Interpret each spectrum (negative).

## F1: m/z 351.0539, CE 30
dominant (above 30% of base peak): 351.0533 [C16H15O7S- (precursor)]. intermediate (10-30%): 269.0451 [C15H9O5-] 271.0529 271.0970 [C16H15O4-] 336.0301 [C15H12O7S-•]. minor (below 10%): 79.9573 80.9650 [HO3S-] 121.0290 [C7H5O2-] 151.0396 [C8H7O3-] 199.0073 [C8H7O4S-] 200.9861 [C7H5O5S-] 256.0732 270.0477.
Which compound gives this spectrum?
Ion C16H15O7S-, likely [M-H]- of C16H16O7S; structure open. Observed at 4.2 min.

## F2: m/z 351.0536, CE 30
dominant (above 30% of base peak): 271.0970 [C16H15O4-] 336.0299 [C15H12O7S-•] 351.0542 [C16H15O7S- (precursor)]. intermediate (10-30%): 269.0449 [C15H9O5-] 271.0585. minor (below 10%): 79.9572 151.0396 [C8H7O3-] 199.0066 [C8H7O4S-] 256.0734.
Annotation?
Composition C16H15O7S-; not identified further. Observed at 4.0 min.

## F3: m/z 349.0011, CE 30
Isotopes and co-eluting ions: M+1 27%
dominant (above 30% of base peak): 269.0446 [C15H9O5-]. intermediate (10-30%): 349.0010 [C15H9O8S- (precursor)].
What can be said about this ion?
Ion C15H9O8S-, likely [M-H]- of C15H10O8S; structure open. Observed at 4.3 min.

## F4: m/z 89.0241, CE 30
dominant (above 30% of base peak): 89.0242 [C3H5O3- (precursor)]. intermediate (10-30%): 43.0189 [C2H3O-]. minor (below 10%): 41.0032 [C2HO-] 59.0136 [C2H3O2-] 71.0136 [C3H3O2-].
Identity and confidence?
Composition C3H5O3-; not identified further. Observed at 4.1 min.

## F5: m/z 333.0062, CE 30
dominant (above 30% of base peak): 253.0498 [C15H9O4-]. intermediate (10-30%): 333.0063 [C15H9O7S- (precursor)].
What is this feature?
Ion C15H9O7S-, likely [M-H]- of C15H10O7S; structure open. Observed at 4.1 min.
Candidates for C15H10O7S [M-H]-, with the chance of each: 0.10 Daidzein 4'-sulfate, O=c1c(-c2ccc(OS(=O)(=O)O)cc2)coc2cc(O)ccc12 | 0.03 [3-(4-hydroxyphenyl)-4-oxochromen-7-yl] hydrogen sulfate, O=c1c(-c2ccc(O)cc2)coc2cc(OS(=O)(=O)O)ccc12 | 0.87 not listed

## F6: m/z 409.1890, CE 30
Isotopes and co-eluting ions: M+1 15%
dominant (above 30% of base peak): 80.9650 [HO3S-] 327.2166 [C18H31O5-] 409.1878 [C18H33O8S- (precursor)]. intermediate (10-30%): 201.1126 [C10H17O4-] 213.1127 [C11H17O4-] 227.1282 [C12H19O4-] 309.2061 [C18H29O4-] 391.1779 [C18H31O7S-]. minor (below 10%): 171.1025 [C9H15O3-].
What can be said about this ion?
Composition C18H33O8S-; not identified further. Likely class: Fatty Acyls. Observed at 4.2 min.

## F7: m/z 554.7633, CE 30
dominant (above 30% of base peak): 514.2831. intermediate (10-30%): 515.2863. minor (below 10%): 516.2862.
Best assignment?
Not annotated. Observed at 4.3 min.

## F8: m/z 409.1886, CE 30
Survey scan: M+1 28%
dominant (above 30% of base peak): 80.9650 [HO3S-] 171.1023 [C9H15O3-] 227.1283 [C12H19O4-] 309.2063 [C18H29O4-] 327.2167 [C18H31O5-] 409.1889 [C18H33O8S- (precursor)]. intermediate (10-30%): 201.1125 [C10H17O4-] 391.1782 [C18H31O7S-]. minor (below 10%): 197.1178 [C11H17O3-] 213.1128 [C11H17O4-].
Which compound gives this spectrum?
Ion C18H33O8S-, likely [M-H]- of C18H34O8S; structure open. Likely class: Fatty Acyls. Observed at 4.1 min.
Candidates for C18H34O8S [M-H]-, with the chance of each: 0.13 CCCCCC(O)C(CC(=O)C(O)CCCCCCCC(=O)O)S(=O)(=O)O (in silico) | 0.04 CCCCCC1OC1CC(O)C(CCCCCCCC(=O)OO)S(=O)(=O)O | 0.83 not listed

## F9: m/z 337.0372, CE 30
dominant (above 30% of base peak): 257.0814 [C15H13O4-] 337.0378 [C15H13O7S- (precursor)]. intermediate (10-30%): 79.9572.
What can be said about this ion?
Ion C15H13O7S-, likely [M-H]- of C15H14O7S; structure open. Observed at 4.3 min.

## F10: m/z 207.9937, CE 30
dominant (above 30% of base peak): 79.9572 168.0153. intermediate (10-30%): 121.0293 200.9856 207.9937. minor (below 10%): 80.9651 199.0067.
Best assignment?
No confident match or formula. Observed at 4.1 min.

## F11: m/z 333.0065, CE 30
dominant (above 30% of base peak): 253.0498 [C15H9O4-]. intermediate (10-30%): 333.0067 [C15H9O7S- (precursor)].
Annotation?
Ion C15H9O7S-, likely [M-H]- of C15H10O7S; structure open. Observed at 4.2 min.
Candidates for C15H10O7S [M-H]-, with the chance of each: 0.10 Daidzein 4'-sulfate, O=c1c(-c2ccc(OS(=O)(=O)O)cc2)coc2cc(O)ccc12 | 0.03 [3-(4-hydroxyphenyl)-4-oxochromen-7-yl] hydrogen sulfate, O=c1c(-c2ccc(O)cc2)coc2cc(OS(=O)(=O)O)ccc12 | 0.87 not listed

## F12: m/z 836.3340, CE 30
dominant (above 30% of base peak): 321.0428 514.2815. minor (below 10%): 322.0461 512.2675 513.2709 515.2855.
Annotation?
No annotation. Observed at 4.1 min.

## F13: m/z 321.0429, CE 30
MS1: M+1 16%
dominant (above 30% of base peak): 241.0864 [C15H13O3-] 321.0428 [C15H13O6S- (precursor)]. minor (below 10%): 79.9572 80.9650 [HO3S-] 121.0292 [C7H5O2-].
Annotation?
Ion C15H13O6S-, likely [M-H]- of C15H14O6S; structure open. Observed at 4.2 min.
Candidates for C15H14O6S [M-H]-, with the chance of each: 0.44 O=S(=O)(O)Oc1ccc(C2COc3cc(O)ccc3C2)cc1 | 0.03 O=S(=O)(O)Oc1ccc2c(c1)OCC(c1ccc(O)cc1)C2 (in silico) | 0.53 not listed

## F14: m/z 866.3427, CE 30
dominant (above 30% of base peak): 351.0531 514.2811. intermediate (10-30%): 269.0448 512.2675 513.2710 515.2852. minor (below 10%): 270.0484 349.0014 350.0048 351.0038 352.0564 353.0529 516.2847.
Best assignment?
No annotation. Observed at 4.1 min.

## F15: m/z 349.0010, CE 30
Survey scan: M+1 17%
dominant (above 30% of base peak): 269.0447 [C15H9O5-]. minor (below 10%): 349.0010 [C15H9O8S- (precursor)].
Best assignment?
Ion C15H9O8S-, likely [M-H]- of C15H10O8S; structure open. Observed at 4.2 min.

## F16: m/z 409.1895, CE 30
dominant (above 30% of base peak): 80.9650 [HO3S-] 171.1023 [C9H15O3-] 227.1284 [C12H19O4-] 309.2061 [C18H29O4-] 327.2167 [C18H31O5-] 409.1887 [C18H33O8S- (precursor)]. minor (below 10%): 152.9954 197.1181 [C11H17O3-] 201.1118 391.1772.
Identity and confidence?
Ion C18H33O8S-, likely [M-H]- of C18H34O8S; structure open. Likely class: Fatty Acyls. Observed at 4.1 min.
Candidates for C18H34O8S [M-H]-, with the chance of each: 0.13 CCCCCC(O)C(CC(=O)C(O)CCCCCCCC(=O)O)S(=O)(=O)O (in silico) | 0.04 CCCCCC1OC1CC(O)C(CCCCCCCC(=O)OO)S(=O)(=O)O | 0.83 not listed

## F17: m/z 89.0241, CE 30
dominant (above 30% of base peak): 89.0242 [C3H5O3- (precursor)]. intermediate (10-30%): 43.0189 [C2H3O-]. minor (below 10%): 41.0033 [C2HO-] 59.0138 [C2H3O2-] 71.0137 [C3H3O2-].
Identity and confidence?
Composition C3H5O3-; not identified further. May be an in-source fragment. Observed at 4.2 min.

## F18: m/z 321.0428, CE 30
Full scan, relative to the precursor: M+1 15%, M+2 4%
dominant (above 30% of base peak): 241.0864 [C15H13O3-] 243.0923. intermediate (10-30%): 81.9530 121.0292 [C7H5O2-] 242.0898. minor (below 10%): 79.9571 82.9608 119.0498 [C8H7O-].
What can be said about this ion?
Ion C15H13O6S-, likely [M-H]- of C15H14O6S; structure open. Observed at 4.0 min.
Candidates for C15H14O6S [M-H]-, with the chance of each: 0.42 O=S(=O)(O)Oc1ccc(C2COc3cc(O)ccc3C2)cc1 | 0.04 O=S(=O)(O)Oc1ccc2c(c1)OCC(c1ccc(O)cc1)C2 (in silico) | 0.54 not listed

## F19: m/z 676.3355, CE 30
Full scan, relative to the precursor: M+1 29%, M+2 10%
dominant (above 30% of base peak): 313.3875 320.1223 321.0414 501.3115 502.3261 503.3448 [C25H43N8O3-] 515.2859 [C27H39N4O6-] 634.3289 650.2385. intermediate (10-30%): 76.0466 178.1277.
Identity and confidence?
Formula only (level 4): C31H45F2N9O6, [M-H]-. Observed at 4.1 min.

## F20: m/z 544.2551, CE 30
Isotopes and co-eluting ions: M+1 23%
dominant (above 30% of base peak): 544.2568 [C26H42NO9S- (precursor)]. intermediate (10-30%): 464.3007 [C26H42NO6-]. minor (below 10%): 96.9599 [HO4S-] 297.1176 [C11H21O9-] 465.3033 514.2843.
Which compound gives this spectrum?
Ion C26H42NO9S-, likely [M-H]- of C26H43NO9S; structure open. Likely class: Steroids and steroid derivatives. Observed at 4.2 min.

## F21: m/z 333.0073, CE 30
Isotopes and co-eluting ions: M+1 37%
dominant (above 30% of base peak): 253.0498 [C15H9O4-]. intermediate (10-30%): 333.0065 [C15H9O7S- (precursor)].
What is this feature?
Ion C15H9O7S-, likely [M-H]- of C15H10O7S; structure open. Observed at 4.0 min.
Candidates for C15H10O7S [M-H]-, with the chance of each: 0.10 Daidzein 4'-sulfate, O=c1c(-c2ccc(OS(=O)(=O)O)cc2)coc2cc(O)ccc12 | 0.03 [3-(4-hydroxyphenyl)-4-oxochromen-7-yl] hydrogen sulfate, O=c1c(-c2ccc(O)cc2)coc2cc(OS(=O)(=O)O)ccc12 | 0.87 not listed

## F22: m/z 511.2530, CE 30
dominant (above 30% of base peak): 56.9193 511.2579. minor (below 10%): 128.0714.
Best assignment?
No confident match or formula. Observed at 4.1 min.

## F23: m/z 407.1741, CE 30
dominant (above 30% of base peak): 80.9650 [HO3S-] 307.1905 [C18H27O4-] 407.1730 [C18H31O8S- (precursor)]. intermediate (10-30%): 125.0969 [C8H13O-] 325.2010 [C18H29O5-].
Best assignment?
Composition C18H31O8S-; not identified further. Observed at 4.2 min.

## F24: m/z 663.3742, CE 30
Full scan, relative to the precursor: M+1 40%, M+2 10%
dominant (above 30% of base peak): 663.3721 [C36H55O11- (precursor)]. minor (below 10%): 75.0086 [C2H3O3-] 85.0295 [C4H5O2-] 113.0242 [C5H5O3-] 175.0245 [C6H7O6-] 487.3456 519.3164 [C26H47O10-] 571.2029 572.1952 587.3569 [C34H51O8-] 645.3683.
What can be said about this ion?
Composition C36H55O11-; not identified further. Likely class: Prenol lipids. Observed at 4.2 min.

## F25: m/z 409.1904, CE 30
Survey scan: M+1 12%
dominant (above 30% of base peak): 80.9650 [HO3S-] 171.1022 [C9H15O3-] 227.1283 [C12H19O4-] 309.2062 [C18H29O4-] 327.2167 [C18H31O5-] 409.1887 [C18H33O8S- (precursor)]. intermediate (10-30%): 201.1127 [C10H17O4-] 391.1783 [C18H31O7S-]. minor (below 10%): 152.9959 197.1179 [C11H17O3-] 213.1125 [C11H17O4-].
What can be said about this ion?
Ion C18H33O8S-, likely [M-H]- of C18H34O8S; structure open. Likely class: Fatty Acyls. Observed at 4.1 min.
Candidates for C18H34O8S [M-H]-, with the chance of each: 0.13 CCCCCC(O)C(CC(=O)C(O)CCCCCCCC(=O)O)S(=O)(=O)O (in silico) | 0.04 CCCCCC1OC1CC(O)C(CCCCCCCC(=O)OO)S(=O)(=O)O | 0.83 not listed

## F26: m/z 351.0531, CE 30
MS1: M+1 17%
dominant (above 30% of base peak): 351.0530 [C16H15O7S- (precursor)]. intermediate (10-30%): 269.0448 [C15H9O5-] 271.0522 271.0966 [C16H15O4-] 336.0298 [C15H12O7S-•]. minor (below 10%): 79.9573 80.9650 [HO3S-] 121.0292 [C7H5O2-] 199.0062 [C8H7O4S-] 200.9859 [C7H5O5S-] 256.0736 270.0475.
Best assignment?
Ion C16H15O7S-, likely [M-H]- of C16H16O7S; structure open. Observed at 4.2 min.

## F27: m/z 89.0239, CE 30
dominant (above 30% of base peak): 89.0242 [C3H5O3- (precursor)]. intermediate (10-30%): 43.0189 [C2H3O-]. minor (below 10%): 41.0031 [C2HO-] 59.0138 [C2H3O2-] 71.0137 [C3H3O2-].
What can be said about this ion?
Composition C3H5O3-; not identified further. Observed at 4.1 min.

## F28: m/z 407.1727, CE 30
dominant (above 30% of base peak): 80.9650 [HO3S-] 307.1906 [C18H27O4-] 407.1731 [C18H31O8S- (precursor)]. intermediate (10-30%): 125.0968 [C8H13O-] 325.2011 [C18H29O5-]. minor (below 10%): 96.9600 [HO4S-] 289.1797.
What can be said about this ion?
Composition C18H31O8S-; not identified further. Observed at 4.2 min.

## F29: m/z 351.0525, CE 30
dominant (above 30% of base peak): 271.0962 [C16H15O4-] 336.0299 [C15H12O7S-•] 351.0536 [C16H15O7S- (precursor)]. minor (below 10%): 79.9572 151.0397 [C8H7O3-] 199.0067 [C8H7O4S-] 256.0735 269.0451 [C15H9O5-] 271.0584.
Identity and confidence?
Ion C16H15O7S-, likely [M-H]- of C16H16O7S; structure open. Observed at 4.0 min.

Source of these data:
Organism or sample type: Mus musculus
Instrument: Thermo Orbitrap Exploris 120
Study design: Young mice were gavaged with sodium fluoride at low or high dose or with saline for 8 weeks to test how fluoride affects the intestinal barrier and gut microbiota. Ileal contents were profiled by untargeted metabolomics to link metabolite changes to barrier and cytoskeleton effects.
Strain: C57BL/6J
Time: 8 weeks
Material: ileal contents
Treatment: sodium fluoride (gavage)
Extract: 80% methanol-water
Dose: 12 mg/kg
Study: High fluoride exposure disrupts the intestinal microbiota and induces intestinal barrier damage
